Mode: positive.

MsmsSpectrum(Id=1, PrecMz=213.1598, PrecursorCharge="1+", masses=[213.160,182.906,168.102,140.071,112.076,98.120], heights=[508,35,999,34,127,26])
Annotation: Likely formula C11H20N2O2 ([M+H]+, ion C11H21N2O2+). RT 14.4 min.
Peak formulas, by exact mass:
  112.076 C6H10NO+
  168.102 C9H14NO2+
  213.160 precursor

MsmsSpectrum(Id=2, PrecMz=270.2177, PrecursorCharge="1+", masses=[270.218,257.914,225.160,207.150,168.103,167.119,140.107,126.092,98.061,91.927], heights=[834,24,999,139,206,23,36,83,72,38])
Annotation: Likely formula C14H27N3O2 ([M+H]+, ion C14H28N3O2+). RT 15.3 min.
Peak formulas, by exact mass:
  98.061 C5H8NO+
  126.092 C7H12NO+
  168.103 C9H14NO2+
  207.150 C12H19N2O+
  225.160 C12H21N2O2+
  270.218 precursor

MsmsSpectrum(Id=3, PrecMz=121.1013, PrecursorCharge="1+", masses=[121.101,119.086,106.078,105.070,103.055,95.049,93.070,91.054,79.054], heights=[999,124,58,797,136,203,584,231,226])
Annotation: Ion formula C9H13+; adduct and structure open. RT 14.4 min.
Peak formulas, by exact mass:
  79.054 C6H7+
  91.054 C7H7+
  93.070 C7H9+
  105.070 C8H9+
  121.101 precursor

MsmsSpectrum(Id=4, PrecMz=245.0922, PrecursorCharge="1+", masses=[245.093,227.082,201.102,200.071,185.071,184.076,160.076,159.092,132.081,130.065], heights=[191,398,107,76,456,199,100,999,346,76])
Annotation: Ion formula C13H13N2O3+; adduct and structure open. RT 15.8 min.
Peak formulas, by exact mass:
  130.065 C9H8N+
  132.081 C9H10N+
  159.092 C10H11N2+
  160.076 C10H10NO+
  184.076 C12H10NO+
  185.071 C11H9N2O+
  200.071 C12H10NO2+
  201.102 C12H13N2O+
  227.082 C13H11N2O2+
  245.093 precursor

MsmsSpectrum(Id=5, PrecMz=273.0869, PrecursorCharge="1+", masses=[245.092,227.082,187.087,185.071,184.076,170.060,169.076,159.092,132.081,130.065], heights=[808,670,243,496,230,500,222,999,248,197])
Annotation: Ion formula C14H13N2O4+; adduct and structure open. RT 15.6 min.
Peak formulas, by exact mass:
  130.065 C9H8N+
  132.081 C9H10N+
  159.092 C10H11N2+
  169.076 C11H9N2+
  170.060 C11H8NO+
  184.076 C12H10NO+
  185.071 C11H9N2O+
  187.087 C11H11N2O+
  227.082 C13H11N2O2+
  245.092 C13H13N2O3+

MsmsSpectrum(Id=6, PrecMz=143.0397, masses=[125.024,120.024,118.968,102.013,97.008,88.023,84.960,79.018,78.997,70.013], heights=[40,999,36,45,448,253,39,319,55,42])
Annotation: Unassigned. RT 15.6 min.

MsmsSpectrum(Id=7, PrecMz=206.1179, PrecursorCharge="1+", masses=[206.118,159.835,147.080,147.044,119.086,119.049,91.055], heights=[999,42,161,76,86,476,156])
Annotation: Ion formula C12H16NO2+; adduct and structure open. RT 15.4 min.
Peak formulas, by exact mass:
  91.055 C7H7+
  119.049 C8H7O+
  119.086 C9H11+
  147.044 C9H7O2+
  147.080 C10H11O+
  206.118 precursor

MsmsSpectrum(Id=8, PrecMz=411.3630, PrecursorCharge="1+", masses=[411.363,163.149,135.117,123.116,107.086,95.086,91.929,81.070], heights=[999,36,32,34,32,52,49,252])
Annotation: Ion formula C29H47O+; adduct and structure open. RT 15.3 min.
Chance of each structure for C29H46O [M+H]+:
  Stigmasta-3,5-dien-7-one, CCC(CCC(C)C1CCC2C3C(=O)C=C4C=CCCC4(C)C3CCC12C)C(C)C (35%)
  C#CC(CCC(C)C1CCC2C3CC=C4CC(O)CCC4(C)C3CCC12C)C(C)C (11%)
  CCC(CCC(C)C1CCC2C3CC(=O)C4=CC=CCC4(C)C3CCC12C)C(C)C (6%)
  other (48%)
Peak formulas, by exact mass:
  81.070 C6H9+
  95.086 C7H11+
  107.086 C8H11+
  123.116 C9H15+
  135.117 C10H15+
  163.149 C12H19+
  411.363 precursor

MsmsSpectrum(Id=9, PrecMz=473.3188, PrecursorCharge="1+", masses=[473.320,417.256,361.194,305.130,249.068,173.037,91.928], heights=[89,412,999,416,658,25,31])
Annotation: Likely formula C29H45O3P ([M+H]+, ion C29H46O3P+). RT 14.8 min.
Chance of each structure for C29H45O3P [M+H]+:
  CC(C)(C)c1ccc(OP(C)(=O)Oc2ccc(C(C)(C)C)cc2C(C)(C)C)c(C(C)(C)C)c1 (25%)
  bis(2,4-ditert-butylphenyl) methyl phosphite, COP(Oc1ccc(C(C)(C)C)cc1C(C)(C)C)Oc1ccc(C(C)(C)C)cc1C(C)(C)C (14%)
  Cc1cc(C(C)(C)C)c(OP(O)Oc2ccc(C(C)(C)C)cc2C(C)(C)C)c(C(C)(C)C)c1 (11%)
  other (50%)
Peak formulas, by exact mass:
  249.068 C13H14O3P+
  305.130 C17H22O3P+
  361.194 C21H30O3P+
  417.256 C25H38O3P+
  473.320 precursor

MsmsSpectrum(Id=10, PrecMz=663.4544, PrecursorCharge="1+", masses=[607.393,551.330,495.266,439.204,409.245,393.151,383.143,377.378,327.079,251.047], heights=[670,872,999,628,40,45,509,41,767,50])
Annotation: Unknown. RT 14.7 min.

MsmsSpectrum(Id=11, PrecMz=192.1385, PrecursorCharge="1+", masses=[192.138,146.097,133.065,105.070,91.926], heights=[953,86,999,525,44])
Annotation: Ion formula C12H18NO+; adduct and structure open. RT 15.3 min.
Peak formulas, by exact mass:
  105.070 C8H9+
  133.065 C9H9O+
  146.097 C10H12N+
  192.138 precursor

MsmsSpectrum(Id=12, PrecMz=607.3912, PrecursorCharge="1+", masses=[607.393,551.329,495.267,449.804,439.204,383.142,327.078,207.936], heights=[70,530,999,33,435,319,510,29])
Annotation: Likely formula C38H55O4P ([M+H]+, ion C38H56O4P+). RT 14.5 min.
Chance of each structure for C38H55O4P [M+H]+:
  CC(C)(C)c1ccc(OP(=O)(Oc2ccc(C(C)(C)C)cc2C(C)(C)C)Oc2ccc(C(C)(C)C)cc2C(C)(C)C)cc1 (in silico) (15%)
  (2-tert-butylphenyl) bis(2,4-ditert-butylphenyl) phosphate, CC(C)(C)c1ccc(OP(=O)(Oc2ccccc2C(C)(C)C)Oc2ccc(C(C)(C)C)cc2C(C)(C)C)c(C(C)(C)C)c1 (14%)
  other (71%)
Peak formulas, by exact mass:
  327.078 C18H16O4P+
  383.142 C22H24O4P+
  439.204 C26H32O4P+
  495.267 C30H40O4P+
  551.329 C34H48O4P+
  607.393 precursor

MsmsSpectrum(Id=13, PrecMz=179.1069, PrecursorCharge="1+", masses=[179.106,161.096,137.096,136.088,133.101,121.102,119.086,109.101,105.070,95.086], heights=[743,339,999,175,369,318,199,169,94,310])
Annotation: Likely formula C11H14O2 ([M+H]+, ion C11H15O2+). RT 14.4 min.
Chance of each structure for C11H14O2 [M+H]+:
  3-acetyl-2,4,4-trimethylcyclohexa-2,5-dien-1-one, CC(=O)C1=C(C)C(=O)C=CC1(C)C (16%)
  2,6-dimethyl-6-(2-oxopropyl)cyclohexa-2,4-dien-1-one, CC(=O)CC1(C)C=CC=C(C)C1=O (10%)
  5-acetyl-4,6,6-trimethylcyclohexa-2,4-dien-1-one, CC(=O)C1=C(C)C=CC(=O)C1(C)C (7%)
  other (67%)
Peak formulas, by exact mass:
  95.086 C7H11+
  105.070 C8H9+
  109.101 C8H13+
  119.086 C9H11+
  121.102 C9H13+
  133.101 C10H13+
  136.088 C9H12O+•
  137.096 C9H13O+
  161.096 C11H13O+
  179.106 precursor

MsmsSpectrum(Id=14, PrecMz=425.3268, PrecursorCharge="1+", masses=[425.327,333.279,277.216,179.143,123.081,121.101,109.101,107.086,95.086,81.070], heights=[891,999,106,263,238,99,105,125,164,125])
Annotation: Likely formula C25H44O5 ([M+H]+, ion C25H45O5+). RT 14.2 min.
Chance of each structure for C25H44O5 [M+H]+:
  CCCCCc1oc(CCCCCCCCCCC(=O)OCC(O)CO)c(C)c1C (in silico) (8%)
  CCCCCc1oc(CCCCCCCCCCC(=O)OC(CO)CO)c(C)c1C (in silico) (3%)
  other (89%)
Peak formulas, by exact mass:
  81.070 C6H9+
  95.086 C7H11+
  107.086 C8H11+
  109.101 C8H13+
  121.101 C9H13+
  123.081 C8H11O+
  179.143 C12H19O+
  277.216 C18H29O2+
  333.279 C22H37O2+
  425.327 precursor

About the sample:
Species: Solanum lycopersicum
Mass spectrometer: Q Exactive
Extract: methanol-water (1:1)
Method: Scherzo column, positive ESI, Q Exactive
Material: Placenta
Title: Tomato Endophyte Positive Mode
